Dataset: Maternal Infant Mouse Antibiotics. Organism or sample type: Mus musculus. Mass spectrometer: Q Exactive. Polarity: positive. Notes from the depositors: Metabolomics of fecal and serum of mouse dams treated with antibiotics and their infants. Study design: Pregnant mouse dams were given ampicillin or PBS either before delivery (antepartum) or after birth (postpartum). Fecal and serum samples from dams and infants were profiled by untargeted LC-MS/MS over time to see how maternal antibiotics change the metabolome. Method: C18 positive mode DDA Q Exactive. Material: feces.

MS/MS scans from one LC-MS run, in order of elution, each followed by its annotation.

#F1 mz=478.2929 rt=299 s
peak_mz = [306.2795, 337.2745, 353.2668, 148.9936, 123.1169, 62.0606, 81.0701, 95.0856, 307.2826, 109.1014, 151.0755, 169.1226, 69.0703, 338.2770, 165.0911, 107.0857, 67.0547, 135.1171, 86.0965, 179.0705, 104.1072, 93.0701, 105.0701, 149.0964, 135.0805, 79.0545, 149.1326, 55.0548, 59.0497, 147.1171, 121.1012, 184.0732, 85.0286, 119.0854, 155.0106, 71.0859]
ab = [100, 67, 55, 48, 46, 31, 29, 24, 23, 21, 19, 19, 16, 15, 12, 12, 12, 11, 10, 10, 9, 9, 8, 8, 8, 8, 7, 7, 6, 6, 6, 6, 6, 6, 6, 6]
annotation = ["C20H36NO+", "C21H37O3+", "", "", "C9H15+", "C2H8NO+", "C6H9+", "C7H11+", "", "C8H13+", "C9H11O2+", "C10H17O2+", "C5H9+", "", "C10H13O2+", "C8H11+", "C5H7+", "C10H15+", "C5H12N+", "C10H11O3+", "C5H14NO+", "C7H9+", "C8H9+", "C10H13O+", "C9H11O+", "C6H7+", "C11H17+", "C4H7+", "C3H7O+", "C11H15+", "C9H13+", "C5H15NO4P+", "C4H5O2+", "C9H11+", "C3H8O5P+", "C5H11+"]
Result: Composition C23H45NO7P+; not identified further. Likely class: Glycerophospholipids. Confidence 0.99.

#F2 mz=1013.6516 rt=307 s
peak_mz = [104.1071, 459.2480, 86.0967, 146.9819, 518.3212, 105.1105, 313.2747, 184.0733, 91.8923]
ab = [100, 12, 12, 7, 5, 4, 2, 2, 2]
annotation = ["C5H14NO+", "", "C5H12N+", "C2H5NaO4P+", "", "", "", "", ""]
Result: Composition C48H100N2NaO14P2+; not identified further. Likely class: Glycerophospholipids. Confidence 0.99.

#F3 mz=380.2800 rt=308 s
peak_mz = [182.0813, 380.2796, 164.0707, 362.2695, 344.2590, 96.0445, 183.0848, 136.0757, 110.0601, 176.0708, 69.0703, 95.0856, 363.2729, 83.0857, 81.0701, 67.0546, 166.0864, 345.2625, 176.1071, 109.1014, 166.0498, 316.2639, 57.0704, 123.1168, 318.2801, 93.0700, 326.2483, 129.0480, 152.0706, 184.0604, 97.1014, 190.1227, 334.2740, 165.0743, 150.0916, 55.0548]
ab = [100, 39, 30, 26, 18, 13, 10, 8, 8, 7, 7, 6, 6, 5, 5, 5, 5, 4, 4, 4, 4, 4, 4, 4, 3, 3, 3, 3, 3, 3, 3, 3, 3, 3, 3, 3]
annotation = ["C9H12NO3+", "C22H38NO4+ precursor", "C9H10NO2+", "C22H36NO3+ (loss of H2O)", "C22H34NO2+ (loss of 2 H2O)", "C5H6NO+", "", "C8H10NO+", "C6H8NO+", "C10H10NO2+", "C5H9+", "C7H11+", "", "C6H11+", "C6H9+", "C5H7+", "C9H12NO2+", "", "C11H14NO+", "C8H13+", "C8H8NO3+", "C21H34NO+ (loss of CH2O2 + H2O)", "", "", "", "", "", "", "", "", "", "", "", "", "", ""]
Result: Composition C22H38NO4+; not identified further. Confidence 0.99.

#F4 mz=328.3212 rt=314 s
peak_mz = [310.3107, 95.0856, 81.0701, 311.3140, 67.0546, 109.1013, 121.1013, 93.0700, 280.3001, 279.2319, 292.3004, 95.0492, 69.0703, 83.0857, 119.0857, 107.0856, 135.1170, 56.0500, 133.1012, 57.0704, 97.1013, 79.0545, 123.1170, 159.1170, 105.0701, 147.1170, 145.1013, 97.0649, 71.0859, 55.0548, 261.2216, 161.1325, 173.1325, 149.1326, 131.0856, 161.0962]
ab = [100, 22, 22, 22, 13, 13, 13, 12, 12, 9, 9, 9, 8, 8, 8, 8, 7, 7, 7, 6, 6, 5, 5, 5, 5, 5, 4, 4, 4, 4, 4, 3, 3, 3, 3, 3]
annotation = ["C20H40NO+ (loss of H2O)", "C7H11+", "C6H9+", "", "C5H7+", "C8H13+", "C9H13+", "C7H9+", "C19H38N+ (loss of CH4O2)", "", "C20H38N+ (loss of 2 H2O)", "C6H7O+", "C5H9+", "C6H11+", "C9H11+", "C8H11+", "C10H15+", "C3H6N+", "C10H13+", "C4H9+", "C7H13+", "C6H7+", "C9H15+", "", "C8H9+", "C11H15+", "", "C6H9O+", "C5H11+", "C4H7+", "", "", "", "", "", ""]
Result: C20H42NO2+; most likely C20H41NO2 as [M+H]+. No structure assigned. Likely class: Organooxygen compounds. Confidence 0.96.

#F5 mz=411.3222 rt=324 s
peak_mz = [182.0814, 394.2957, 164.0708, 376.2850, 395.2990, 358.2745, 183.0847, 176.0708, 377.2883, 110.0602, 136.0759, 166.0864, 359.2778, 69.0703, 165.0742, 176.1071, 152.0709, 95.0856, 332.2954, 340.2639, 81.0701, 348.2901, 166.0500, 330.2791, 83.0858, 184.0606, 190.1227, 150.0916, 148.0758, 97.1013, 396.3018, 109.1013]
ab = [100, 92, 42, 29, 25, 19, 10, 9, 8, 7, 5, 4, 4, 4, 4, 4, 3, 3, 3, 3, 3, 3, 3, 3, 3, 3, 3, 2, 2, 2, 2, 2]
annotation = ["C9H12NO3+", "C23H40NO4+ (loss of NH3)", "C9H10NO2+", "C23H38NO3+ (loss of H2O + NH3)", "", "C23H36NO2+ (loss of 2 H2O + NH3)", "", "C10H10NO2+", "", "C6H8NO+", "C8H10NO+", "C9H12NO2+", "", "", "", "", "", "", "", "", "", "", "", "", "", "", "", "", "", "", "", ""]
Result: C23H43N2O4+; most likely C23H39NO4 as [M+NH4]+. No structure assigned. Confidence 0.78.

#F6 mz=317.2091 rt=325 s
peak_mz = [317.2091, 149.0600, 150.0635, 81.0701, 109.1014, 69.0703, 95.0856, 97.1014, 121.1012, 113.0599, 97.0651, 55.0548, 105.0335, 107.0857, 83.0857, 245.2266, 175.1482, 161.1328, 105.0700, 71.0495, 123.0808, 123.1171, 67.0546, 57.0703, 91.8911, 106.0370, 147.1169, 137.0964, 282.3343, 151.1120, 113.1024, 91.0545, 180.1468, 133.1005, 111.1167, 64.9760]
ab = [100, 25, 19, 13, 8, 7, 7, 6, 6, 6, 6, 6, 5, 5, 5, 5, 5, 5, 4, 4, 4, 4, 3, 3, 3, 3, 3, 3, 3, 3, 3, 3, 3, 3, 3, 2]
annotation = ["C18H30NaO3+ precursor", "C9H9O2+", "", "C6H9+", "C8H13+", "C5H9+", "C7H11+", "C7H13+", "C9H13+", "C6H9O2+", "C6H9O+", "C4H7+", "C7H5O+", "C8H11+", "C6H11+", "", "C13H19+", "C12H17+", "C8H9+", "C4H7O+", "C8H11O+", "C9H15+", "C5H7+", "C4H9+", "", "", "C11H15+", "C9H13O+", "", "C10H15O+", "", "C7H7+", "", "C10H13+", "C8H15+", ""]
Result: Composition C18H30NaO3+; not identified further. This ion alone may not settle the call. Confidence 0.95.

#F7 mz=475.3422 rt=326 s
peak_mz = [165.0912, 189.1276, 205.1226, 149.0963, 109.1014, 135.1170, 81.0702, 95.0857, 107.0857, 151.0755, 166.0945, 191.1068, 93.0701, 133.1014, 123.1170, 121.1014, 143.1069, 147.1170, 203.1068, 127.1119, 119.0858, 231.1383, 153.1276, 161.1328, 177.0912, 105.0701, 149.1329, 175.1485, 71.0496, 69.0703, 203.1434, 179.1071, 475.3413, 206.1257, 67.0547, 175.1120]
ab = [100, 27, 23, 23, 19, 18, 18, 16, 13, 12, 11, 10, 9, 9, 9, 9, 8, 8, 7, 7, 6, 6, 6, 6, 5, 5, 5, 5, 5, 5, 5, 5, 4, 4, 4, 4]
annotation = ["C10H13O2+", "C13H17O+", "C13H17O2+", "C10H13O+", "C8H13+", "C10H15+", "C6H9+", "C7H11+", "C8H11+", "C9H11O2+", "", "C12H15O2+", "C7H9+", "C10H13+", "C9H15+", "C9H13+", "C8H15O2+", "C11H15+", "C13H15O2+", "C8H15O+", "C9H11+", "C15H19O2+", "C10H17O+", "C12H17+", "C11H13O2+", "C8H9+", "C11H17+", "C13H19+", "C4H7O+", "C5H9+", "C14H19O+", "C11H15O2+", "C29H47O5+ precursor", "", "", ""]
Result: Ion formula probably C29H47O5+. Confidence 0.69.

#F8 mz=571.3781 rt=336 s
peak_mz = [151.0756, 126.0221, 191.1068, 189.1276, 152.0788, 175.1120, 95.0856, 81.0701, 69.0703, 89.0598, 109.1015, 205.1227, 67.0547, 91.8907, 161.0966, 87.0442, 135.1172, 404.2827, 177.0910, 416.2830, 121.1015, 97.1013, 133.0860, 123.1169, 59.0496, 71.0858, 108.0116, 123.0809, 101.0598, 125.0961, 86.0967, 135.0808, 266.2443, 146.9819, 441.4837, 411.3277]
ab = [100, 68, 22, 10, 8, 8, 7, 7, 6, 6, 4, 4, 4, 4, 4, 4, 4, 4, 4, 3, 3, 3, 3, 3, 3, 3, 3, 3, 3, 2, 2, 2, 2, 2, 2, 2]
annotation = ["C9H11O2+", "C2H8NO3S+", "C12H15O2+", "C13H17O+", "", "C12H15O+", "C7H11+", "C6H9+", "C5H9+", "", "C8H13+", "C13H17O2+", "C5H7+", "", "C11H13O+", "", "", "", "", "", "", "", "", "", "", "", "", "", "", "", "", "", "", "", "", ""]
Result: C30H55N2O6S+; most likely C30H51NO6S as [M+NH4]+. No structure assigned. Likely class: Prenol lipids. Confidence 0.98.
Chance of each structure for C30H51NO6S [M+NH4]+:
  Cc1c(O)cc2c(c1C)OC(C)(CCCC(C)CCCC(C)CCCC(C)C(=O)NCCS(=O)(=O)O)CC2 (in silico) (0.15)
  something else (0.85)

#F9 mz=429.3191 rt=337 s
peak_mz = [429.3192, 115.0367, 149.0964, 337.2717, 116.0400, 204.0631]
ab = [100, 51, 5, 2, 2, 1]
annotation = ["C22H46NaO6+ precursor", "C3H8NaO3+", "C10H13O+", "C19H38NaO3+ (loss of C3H8O3)", "", ""]
Result: C22H46NaO6+; most likely C22H46O6 as [M+Na]+. No structure assigned. Confidence 0.96.

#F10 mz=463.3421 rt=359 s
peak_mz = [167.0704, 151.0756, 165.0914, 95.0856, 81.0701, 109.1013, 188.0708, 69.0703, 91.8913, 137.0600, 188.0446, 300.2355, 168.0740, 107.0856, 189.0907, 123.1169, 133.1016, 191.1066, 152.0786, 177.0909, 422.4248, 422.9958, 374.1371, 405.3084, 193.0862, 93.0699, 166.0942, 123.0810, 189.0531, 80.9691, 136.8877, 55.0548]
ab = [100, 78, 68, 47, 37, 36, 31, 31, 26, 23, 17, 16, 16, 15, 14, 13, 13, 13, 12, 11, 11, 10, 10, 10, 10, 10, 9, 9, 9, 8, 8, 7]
annotation = ["C9H11O3+", "C9H11O2+", "C10H13O2+", "C7H11+", "C6H9+", "C8H13+", "", "C5H9+", "", "C8H9O2+", "", "", "", "C8H11+", "C12H13O2+", "C9H15+", "C10H13+", "C12H15O2+", "", "C11H13O2+", "", "", "", "", "C11H13O3+", "C7H9+", "", "C8H11O+", "", "", "", "C4H7+"]
Result: Composition C28H47O5+; not identified further. Confidence 0.99.

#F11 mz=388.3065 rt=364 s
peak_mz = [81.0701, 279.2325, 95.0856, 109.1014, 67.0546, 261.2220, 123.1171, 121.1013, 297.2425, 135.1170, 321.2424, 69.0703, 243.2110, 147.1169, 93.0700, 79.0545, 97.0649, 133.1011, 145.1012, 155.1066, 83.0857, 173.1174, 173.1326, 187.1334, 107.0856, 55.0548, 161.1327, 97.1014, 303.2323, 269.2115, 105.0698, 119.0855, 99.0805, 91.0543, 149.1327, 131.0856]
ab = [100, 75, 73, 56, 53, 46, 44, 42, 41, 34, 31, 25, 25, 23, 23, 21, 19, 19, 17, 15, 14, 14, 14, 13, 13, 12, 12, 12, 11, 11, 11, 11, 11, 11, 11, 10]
annotation = ["C6H9+", "C18H31O2+", "C7H11+", "C8H13+", "C5H7+", "C18H29O+", "C9H15+", "C9H13+", "C18H33O3+ (loss of C3H9NO2)", "C10H15+", "C20H33O3+ (loss of CH9NO2)", "C5H9+", "C18H27+", "C11H15+", "C7H9+", "C6H7+", "C6H9O+", "C10H13+", "C11H13+", "C9H15O2+", "C6H11+", "C9H17O3+", "C13H17+", "C10H19O3+", "C8H11+", "C4H7+", "C12H17+", "C7H13+", "C20H31O2+ (loss of CH11NO3)", "C16H29O3+", "C8H9+", "C9H11+", "C6H11O+", "C7H7+", "C11H17+", "C10H11+"]
Result: Composition C21H42NO5+; not identified further. This ion alone may not settle the call. Confidence 0.92.

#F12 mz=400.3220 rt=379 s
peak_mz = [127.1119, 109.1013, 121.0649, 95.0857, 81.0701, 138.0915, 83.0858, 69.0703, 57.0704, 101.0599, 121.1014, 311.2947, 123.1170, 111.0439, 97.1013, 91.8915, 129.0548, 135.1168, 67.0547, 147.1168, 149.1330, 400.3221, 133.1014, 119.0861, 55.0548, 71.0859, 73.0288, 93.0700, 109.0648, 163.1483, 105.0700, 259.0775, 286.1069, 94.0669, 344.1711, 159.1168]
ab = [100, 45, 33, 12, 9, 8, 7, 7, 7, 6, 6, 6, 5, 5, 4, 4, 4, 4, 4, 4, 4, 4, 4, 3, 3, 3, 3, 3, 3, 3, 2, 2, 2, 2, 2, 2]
annotation = ["C8H15O+", "C8H13+", "C8H9O+", "C7H11+", "C6H9+", "C8H12NO+", "C6H11+", "C5H9+", "C4H9+", "C5H9O2+", "C9H13+", "C20H39O2+ (loss of C6H3N)", "C9H15+", "C6H7O2+", "C7H13+", "", "", "", "", "", "", "C26H42NO2+ precursor", "", "", "", "", "", "", "", "", "", "", "", "", "", ""]
Result: Composition C26H42NO2+; not identified further. Confidence 0.99.
